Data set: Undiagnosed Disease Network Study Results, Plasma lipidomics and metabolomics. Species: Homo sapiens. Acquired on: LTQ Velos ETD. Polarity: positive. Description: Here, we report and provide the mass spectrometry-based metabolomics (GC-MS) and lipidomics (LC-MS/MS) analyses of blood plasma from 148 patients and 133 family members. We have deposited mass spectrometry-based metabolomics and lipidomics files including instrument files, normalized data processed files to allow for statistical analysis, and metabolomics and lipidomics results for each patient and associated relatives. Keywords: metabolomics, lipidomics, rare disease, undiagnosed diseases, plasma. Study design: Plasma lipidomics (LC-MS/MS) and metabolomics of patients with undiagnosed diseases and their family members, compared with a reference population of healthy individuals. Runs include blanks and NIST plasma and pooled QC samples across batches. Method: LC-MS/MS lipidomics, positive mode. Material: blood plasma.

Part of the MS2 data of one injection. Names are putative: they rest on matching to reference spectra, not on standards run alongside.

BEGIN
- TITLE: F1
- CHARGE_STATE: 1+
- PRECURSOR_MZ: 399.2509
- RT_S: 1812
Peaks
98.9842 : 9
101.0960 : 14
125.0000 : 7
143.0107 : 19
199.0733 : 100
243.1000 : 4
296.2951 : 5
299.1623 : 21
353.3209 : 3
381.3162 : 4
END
Level 3: C18H39O7P | [M+H]+ | Tri(butoxyethyl)phosphate or isomer | C(COCCCC)OP(=O)(OCCOCCCC)OCCOCCCC. Belongs to Organic acids and derivatives / Organic phosphoric acids and derivatives.

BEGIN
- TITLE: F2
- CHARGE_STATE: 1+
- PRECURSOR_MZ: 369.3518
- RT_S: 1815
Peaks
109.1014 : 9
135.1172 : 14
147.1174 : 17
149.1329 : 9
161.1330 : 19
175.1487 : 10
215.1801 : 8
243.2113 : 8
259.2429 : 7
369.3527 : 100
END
Fragments: 161.1330 C12H17+, 147.1174 C11H15+, 135.1172 C10H15+. Ion formula C27H45+; adduct and structure open. Likely class: Steroids and steroid derivatives.

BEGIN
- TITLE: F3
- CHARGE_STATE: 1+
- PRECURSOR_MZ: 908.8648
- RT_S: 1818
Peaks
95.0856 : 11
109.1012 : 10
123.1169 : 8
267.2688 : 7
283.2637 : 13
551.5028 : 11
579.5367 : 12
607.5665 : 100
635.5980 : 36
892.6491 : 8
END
Fragments: 635.5980 C41H79O4+, 607.5665 C39H75O4+, 579.5367 C37H71O4+, 551.5028 C35H67O4+, 283.2637 C18H35O2+, 95.0856 C7H11+. triacylglycerol; TG 54:0; C57H110O6; [M+NH4]+. Only the total of carbons and double bonds is known.

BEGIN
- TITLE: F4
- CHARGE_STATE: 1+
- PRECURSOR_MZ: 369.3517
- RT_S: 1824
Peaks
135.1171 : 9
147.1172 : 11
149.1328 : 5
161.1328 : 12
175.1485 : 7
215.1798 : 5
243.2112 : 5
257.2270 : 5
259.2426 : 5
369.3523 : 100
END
Assigned ions: 161.1328 C12H17+, 147.1172 C11H15+, 135.1171 C10H15+. Ion formula C27H45+; adduct and structure open. Likely class: Steroids and steroid derivatives.

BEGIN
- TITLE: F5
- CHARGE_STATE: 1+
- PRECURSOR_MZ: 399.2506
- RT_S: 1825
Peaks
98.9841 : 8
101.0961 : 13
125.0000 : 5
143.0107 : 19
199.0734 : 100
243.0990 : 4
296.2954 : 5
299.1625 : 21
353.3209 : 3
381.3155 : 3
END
Assigned ions: 299.1625 C12H28O6P+, 199.0734 C6H16O5P+. Formula C18H39O7P, ion [M+H]+. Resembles Tri(butoxyethyl)phosphate (CCCCOCCOP(=O)(OCCOCCCC)OCCOCCCC) but not peak for peak; possibly an isomer. Belongs to Organic phosphoric acids and derivatives.

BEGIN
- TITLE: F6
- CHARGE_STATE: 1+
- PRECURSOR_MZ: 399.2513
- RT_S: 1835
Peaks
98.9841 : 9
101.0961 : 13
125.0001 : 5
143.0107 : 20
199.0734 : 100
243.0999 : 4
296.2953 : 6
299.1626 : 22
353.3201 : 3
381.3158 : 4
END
Main product ions: 299.1626 C12H28O6P+, 199.0734 C6H16O5P+, 143.0107 C2H8O5P+, 101.0961 C6H13O+. Level 3: C18H39O7P | [M+H]+ | Tri(butoxyethyl)phosphate or isomer | CCCCOCCOP(=O)(OCCOCCCC)OCCOCCCC. Belongs to Organic phosphoric acids and derivatives.

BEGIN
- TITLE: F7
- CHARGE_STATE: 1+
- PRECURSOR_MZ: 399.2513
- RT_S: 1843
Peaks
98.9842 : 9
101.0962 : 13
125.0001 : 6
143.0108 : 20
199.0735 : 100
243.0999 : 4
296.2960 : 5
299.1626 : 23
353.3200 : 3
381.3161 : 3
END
Fragments: 299.1626 C12H28O6P+, 199.0735 C6H16O5P+, 143.0108 C2H8O5P+, 125.0001 C2H6O4P+, 101.0962 C6H13O+, 98.9842 H4O4P+. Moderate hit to Tri(butoxyethyl)phosphate, CCCCOCCOP(=O)(OCCOCCCC)OCCOCCCC; C18H39O7P as [M+H]+. The formula is firmer than the structure. Belongs to Organic acids and derivatives / Organic phosphoric acids and derivatives.

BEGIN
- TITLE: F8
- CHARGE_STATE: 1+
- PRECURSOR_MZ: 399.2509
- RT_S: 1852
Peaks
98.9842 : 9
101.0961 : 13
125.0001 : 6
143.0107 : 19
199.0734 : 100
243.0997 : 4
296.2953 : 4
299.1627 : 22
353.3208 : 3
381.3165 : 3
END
Peaks explained: 299.1627 C12H28O6P+, 199.0734 C6H16O5P+. [M+H]+ of C18H39O7P. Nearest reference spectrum Tri(butoxyethyl)phosphate, CCCCOCCOP(=O)(OCCOCCCC)OCCOCCCC; the fit is partial, so an isomer is as likely. Belongs to Organic phosphoric acids and derivatives.

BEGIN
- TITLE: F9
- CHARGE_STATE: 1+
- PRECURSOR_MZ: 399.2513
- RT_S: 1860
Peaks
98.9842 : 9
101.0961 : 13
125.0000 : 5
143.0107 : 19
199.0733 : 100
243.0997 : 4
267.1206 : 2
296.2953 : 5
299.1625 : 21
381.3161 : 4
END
Main product ions: 299.1625 C12H28O6P+, 199.0733 C6H16O5P+, 143.0107 C2H8O5P+, 101.0961 C6H13O+. [M+H]+ of C18H39O7P. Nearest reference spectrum Tri(butoxyethyl)phosphate, CCCCOCCOP(=O)(OCCOCCCC)OCCOCCCC; the fit is partial, so an isomer is as likely. Class: Organic acids and derivatives > Organic phosphoric acids and derivatives.

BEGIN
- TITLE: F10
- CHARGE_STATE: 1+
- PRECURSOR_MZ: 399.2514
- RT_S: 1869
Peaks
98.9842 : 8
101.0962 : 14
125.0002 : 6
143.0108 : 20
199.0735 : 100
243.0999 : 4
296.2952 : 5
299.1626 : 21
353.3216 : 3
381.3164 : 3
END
Fragment formulas: 299.1626 C12H28O6P+, 199.0735 C6H16O5P+, 143.0108 C2H8O5P+, 101.0962 C6H13O+. Tentative: Tri(butoxyethyl)phosphate (C18H39O7P, [M+H]+), CCCCOCCOP(=O)(OCCOCCCC)OCCOCCCC, or a close isomer. (Organic acids and derivatives > Organic phosphoric acids and derivatives)

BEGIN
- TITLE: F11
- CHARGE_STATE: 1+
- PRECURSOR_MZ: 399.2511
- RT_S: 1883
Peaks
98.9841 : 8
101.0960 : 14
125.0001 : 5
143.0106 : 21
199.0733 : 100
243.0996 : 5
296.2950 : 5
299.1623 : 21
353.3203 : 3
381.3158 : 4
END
Fragments: 299.1623 C12H28O6P+, 199.0733 C6H16O5P+, 143.0106 C2H8O5P+. [M+H]+ of C18H39O7P. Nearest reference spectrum Tri(butoxyethyl)phosphate, C(COP(=O)(OCCOCCCC)OCCOCCCC)OCCCC; the fit is partial, so an isomer is as likely. (Organic acids and derivatives > Organic phosphoric acids and derivatives)

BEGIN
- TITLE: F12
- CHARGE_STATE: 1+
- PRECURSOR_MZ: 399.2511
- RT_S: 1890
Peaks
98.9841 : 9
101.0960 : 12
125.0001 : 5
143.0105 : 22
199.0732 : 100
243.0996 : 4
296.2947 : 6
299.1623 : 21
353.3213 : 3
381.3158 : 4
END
[M+H]+ of C18H39O7P. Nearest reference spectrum Tri(butoxyethyl)phosphate, CCCCOCCOP(=O)(OCCOCCCC)OCCOCCCC; the fit is partial, so an isomer is as likely. Compound class: Organic phosphoric acids and derivatives.

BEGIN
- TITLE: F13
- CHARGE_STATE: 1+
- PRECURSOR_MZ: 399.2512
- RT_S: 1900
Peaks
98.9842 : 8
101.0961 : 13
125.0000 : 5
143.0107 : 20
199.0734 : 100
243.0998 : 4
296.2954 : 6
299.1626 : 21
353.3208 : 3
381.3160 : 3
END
Peaks explained: 299.1626 C12H28O6P+, 199.0734 C6H16O5P+, 143.0107 C2H8O5P+, 125.0000 C2H6O4P+, 101.0961 C6H13O+, 98.9842 H4O4P+. [M+H]+ of C18H39O7P. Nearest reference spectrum Tri(butoxyethyl)phosphate, CCCCOCCOP(=O)(OCCOCCCC)OCCOCCCC; the fit is partial, so an isomer is as likely. Belongs to Organic acids and derivatives > Organic phosphoric acids and derivatives.

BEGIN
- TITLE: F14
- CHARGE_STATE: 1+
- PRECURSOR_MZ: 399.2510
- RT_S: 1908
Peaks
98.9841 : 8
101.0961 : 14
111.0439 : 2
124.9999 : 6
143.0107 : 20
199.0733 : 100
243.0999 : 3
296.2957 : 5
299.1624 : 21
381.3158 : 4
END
Fragment formulas: 299.1624 C12H28O6P+, 199.0733 C6H16O5P+, 143.0107 C2H8O5P+, 101.0961 C6H13O+. Level 3: C18H39O7P | [M+H]+ | Tri(butoxyethyl)phosphate or isomer | CCCCOCCOP(=O)(OCCOCCCC)OCCOCCCC. (Organic acids and derivatives / Organic phosphoric acids and derivatives)

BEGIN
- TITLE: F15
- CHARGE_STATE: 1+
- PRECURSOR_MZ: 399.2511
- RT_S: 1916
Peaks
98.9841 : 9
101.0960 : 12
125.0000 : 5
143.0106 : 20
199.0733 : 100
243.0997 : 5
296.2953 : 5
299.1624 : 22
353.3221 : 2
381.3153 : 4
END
Assigned ions: 299.1624 C12H28O6P+, 199.0733 C6H16O5P+. Formula C18H39O7P, ion [M+H]+. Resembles Tri(butoxyethyl)phosphate (CCCCOCCOP(=O)(OCCOCCCC)OCCOCCCC) but not peak for peak; possibly an isomer. Class: Organic acids and derivatives > Organic phosphoric acids and derivatives.

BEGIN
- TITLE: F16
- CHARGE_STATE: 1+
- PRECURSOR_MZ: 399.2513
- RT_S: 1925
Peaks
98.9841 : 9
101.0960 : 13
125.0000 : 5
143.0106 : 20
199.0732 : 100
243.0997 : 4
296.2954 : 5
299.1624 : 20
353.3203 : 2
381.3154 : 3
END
Fragment formulas: 299.1624 C12H28O6P+, 199.0732 C6H16O5P+. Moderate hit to Tri(butoxyethyl)phosphate, CCCCOCCOP(=O)(OCCOCCCC)OCCOCCCC; C18H39O7P as [M+H]+. The formula is firmer than the structure. Belongs to Organic acids and derivatives > Organic phosphoric acids and derivatives.

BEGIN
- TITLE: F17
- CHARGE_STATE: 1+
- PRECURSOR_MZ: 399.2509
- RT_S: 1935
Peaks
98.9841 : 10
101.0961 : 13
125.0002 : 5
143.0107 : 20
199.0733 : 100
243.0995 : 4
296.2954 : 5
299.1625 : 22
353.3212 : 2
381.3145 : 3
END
Formula C18H39O7P, ion [M+H]+. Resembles Tri(butoxyethyl)phosphate (CCCCOCCOP(=O)(OCCOCCCC)OCCOCCCC) but not peak for peak; possibly an isomer. (Organic acids and derivatives / Organic phosphoric acids and derivatives)

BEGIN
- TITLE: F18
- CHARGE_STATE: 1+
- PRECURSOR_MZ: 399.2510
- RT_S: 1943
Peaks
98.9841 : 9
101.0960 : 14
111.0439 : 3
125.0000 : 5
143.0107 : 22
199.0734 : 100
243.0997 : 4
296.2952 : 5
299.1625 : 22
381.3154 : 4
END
Assigned ions: 299.1625 C12H28O6P+, 199.0734 C6H16O5P+, 143.0107 C2H8O5P+, 101.0960 C6H13O+. C18H39O7P, [M+H]+: Tri(butoxyethyl)phosphate or an isomer (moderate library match). CCCCOCCOP(=O)(OCCOCCCC)OCCOCCCC. Class: Organic acids and derivatives / Organic phosphoric acids and derivatives.

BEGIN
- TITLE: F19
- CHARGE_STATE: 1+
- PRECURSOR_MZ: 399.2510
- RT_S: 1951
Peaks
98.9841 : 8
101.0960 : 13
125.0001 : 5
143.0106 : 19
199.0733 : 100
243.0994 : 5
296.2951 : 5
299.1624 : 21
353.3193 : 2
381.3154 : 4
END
Fragments: 299.1624 C12H28O6P+, 199.0733 C6H16O5P+, 143.0106 C2H8O5P+. Level 3: C18H39O7P | [M+H]+ | Tri(butoxyethyl)phosphate or isomer | CCCCOCCOP(=O)(OCCOCCCC)OCCOCCCC. Class: Organic acids and derivatives / Organic phosphoric acids and derivatives.

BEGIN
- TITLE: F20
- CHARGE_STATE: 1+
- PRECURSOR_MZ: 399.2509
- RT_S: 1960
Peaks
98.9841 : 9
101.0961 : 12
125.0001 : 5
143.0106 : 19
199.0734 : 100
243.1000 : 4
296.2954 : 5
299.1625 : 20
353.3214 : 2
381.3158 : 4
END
Main product ions: 299.1625 C12H28O6P+, 199.0734 C6H16O5P+. C18H39O7P, [M+H]+: Tri(butoxyethyl)phosphate or an isomer (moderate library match). CCCCOCCOP(=O)(OCCOCCCC)OCCOCCCC. Belongs to Organic acids and derivatives / Organic phosphoric acids and derivatives.

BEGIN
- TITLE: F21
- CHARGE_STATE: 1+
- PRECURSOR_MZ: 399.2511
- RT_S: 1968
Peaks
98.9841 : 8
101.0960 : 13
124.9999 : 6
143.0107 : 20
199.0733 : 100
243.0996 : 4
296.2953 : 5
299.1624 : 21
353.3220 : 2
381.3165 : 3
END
Peaks explained: 299.1624 C12H28O6P+, 199.0733 C6H16O5P+. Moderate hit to Tri(butoxyethyl)phosphate, CCCCOCCOP(=O)(OCCOCCCC)OCCOCCCC; C18H39O7P as [M+H]+. The formula is firmer than the structure. (Organic acids and derivatives > Organic phosphoric acids and derivatives)

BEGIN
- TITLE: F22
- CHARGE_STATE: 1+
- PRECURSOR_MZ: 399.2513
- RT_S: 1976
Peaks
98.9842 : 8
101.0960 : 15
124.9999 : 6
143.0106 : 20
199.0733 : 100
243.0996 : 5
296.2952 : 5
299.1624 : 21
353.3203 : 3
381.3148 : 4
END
Peaks explained: 299.1624 C12H28O6P+, 199.0733 C6H16O5P+. Formula C18H39O7P, ion [M+H]+. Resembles Tri(butoxyethyl)phosphate (CCCCOCCOP(=O)(OCCOCCCC)OCCOCCCC) but not peak for peak; possibly an isomer. Belongs to Organic acids and derivatives > Organic phosphoric acids and derivatives.

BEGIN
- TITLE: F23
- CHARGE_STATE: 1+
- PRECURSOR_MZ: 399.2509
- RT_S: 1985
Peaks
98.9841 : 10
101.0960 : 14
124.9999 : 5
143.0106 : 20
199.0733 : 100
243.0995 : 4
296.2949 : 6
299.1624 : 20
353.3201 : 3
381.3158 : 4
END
[M+H]+ of C18H39O7P. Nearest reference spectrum Tri(butoxyethyl)phosphate, CCCCOCCOP(=O)(OCCOCCCC)OCCOCCCC; the fit is partial, so an isomer is as likely. (Organic acids and derivatives / Organic phosphoric acids and derivatives)

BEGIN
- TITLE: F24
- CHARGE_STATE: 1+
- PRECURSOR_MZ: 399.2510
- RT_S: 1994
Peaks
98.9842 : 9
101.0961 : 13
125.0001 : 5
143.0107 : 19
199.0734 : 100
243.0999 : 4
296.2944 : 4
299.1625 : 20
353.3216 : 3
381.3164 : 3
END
Fragments: 299.1625 C12H28O6P+, 199.0734 C6H16O5P+, 143.0107 C2H8O5P+, 101.0961 C6H13O+. [M+H]+ of C18H39O7P. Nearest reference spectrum Tri(butoxyethyl)phosphate, CCCCOCCOP(=O)(OCCOCCCC)OCCOCCCC; the fit is partial, so an isomer is as likely. Compound class: Organic phosphoric acids and derivatives.

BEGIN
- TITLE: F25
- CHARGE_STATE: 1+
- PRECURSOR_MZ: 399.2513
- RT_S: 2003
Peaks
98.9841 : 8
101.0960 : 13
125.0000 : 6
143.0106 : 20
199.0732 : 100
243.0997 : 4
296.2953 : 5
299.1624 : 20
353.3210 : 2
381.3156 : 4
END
Peaks explained: 299.1624 C12H28O6P+, 199.0732 C6H16O5P+. Level 3: C18H39O7P | [M+H]+ | Tri(butoxyethyl)phosphate or isomer | CCCCOCCOP(=O)(OCCOCCCC)OCCOCCCC. Class: Organic phosphoric acids and derivatives.

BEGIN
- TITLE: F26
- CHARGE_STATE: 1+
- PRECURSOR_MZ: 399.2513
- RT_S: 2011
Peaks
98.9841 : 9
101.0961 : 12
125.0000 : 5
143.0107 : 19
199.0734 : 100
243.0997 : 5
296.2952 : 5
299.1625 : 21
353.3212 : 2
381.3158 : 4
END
Peaks explained: 299.1625 C12H28O6P+, 199.0734 C6H16O5P+, 143.0107 C2H8O5P+. [M+H]+ of C18H39O7P. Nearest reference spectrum Tri(butoxyethyl)phosphate, CCCCOCCOP(=O)(OCCOCCCC)OCCOCCCC; the fit is partial, so an isomer is as likely. Belongs to Organic acids and derivatives / Organic phosphoric acids and derivatives.

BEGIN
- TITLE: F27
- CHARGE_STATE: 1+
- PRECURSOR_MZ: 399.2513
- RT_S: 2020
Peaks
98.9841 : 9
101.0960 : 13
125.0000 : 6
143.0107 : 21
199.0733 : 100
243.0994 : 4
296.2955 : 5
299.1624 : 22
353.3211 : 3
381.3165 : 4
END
Fragment formulas: 299.1624 C12H28O6P+, 199.0733 C6H16O5P+, 143.0107 C2H8O5P+, 101.0960 C6H13O+. C18H39O7P, [M+H]+: Tri(butoxyethyl)phosphate or an isomer (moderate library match). CCCCOCCOP(=O)(OCCOCCCC)OCCOCCCC. Compound class: Organic phosphoric acids and derivatives.

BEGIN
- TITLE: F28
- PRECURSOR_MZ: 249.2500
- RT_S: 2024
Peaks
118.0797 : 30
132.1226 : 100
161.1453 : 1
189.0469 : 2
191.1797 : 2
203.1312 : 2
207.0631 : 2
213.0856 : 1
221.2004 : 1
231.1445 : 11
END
No annotation.

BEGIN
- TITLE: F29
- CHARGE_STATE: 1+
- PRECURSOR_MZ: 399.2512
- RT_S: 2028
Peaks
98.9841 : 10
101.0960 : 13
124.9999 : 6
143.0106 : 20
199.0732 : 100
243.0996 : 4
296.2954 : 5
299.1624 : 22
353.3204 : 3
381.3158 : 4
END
Peaks explained: 299.1624 C12H28O6P+, 199.0732 C6H16O5P+. Level 3: C18H39O7P | [M+H]+ | Tri(butoxyethyl)phosphate or isomer | CCCCOCCOP(=O)(OCCOCCCC)OCCOCCCC. (Organic acids and derivatives / Organic phosphoric acids and derivatives)

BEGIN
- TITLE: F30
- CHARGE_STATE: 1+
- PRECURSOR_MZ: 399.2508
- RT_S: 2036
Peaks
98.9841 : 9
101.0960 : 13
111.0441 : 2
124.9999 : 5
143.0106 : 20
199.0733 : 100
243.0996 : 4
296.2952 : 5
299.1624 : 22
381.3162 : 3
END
Peaks explained: 299.1624 C12H28O6P+, 199.0733 C6H16O5P+, 143.0106 C2H8O5P+, 101.0960 C6H13O+. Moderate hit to Tri(butoxyethyl)phosphate, CCCCOCCOP(=O)(OCCOCCCC)OCCOCCCC; C18H39O7P as [M+H]+. The formula is firmer than the structure. (Organic phosphoric acids and derivatives)
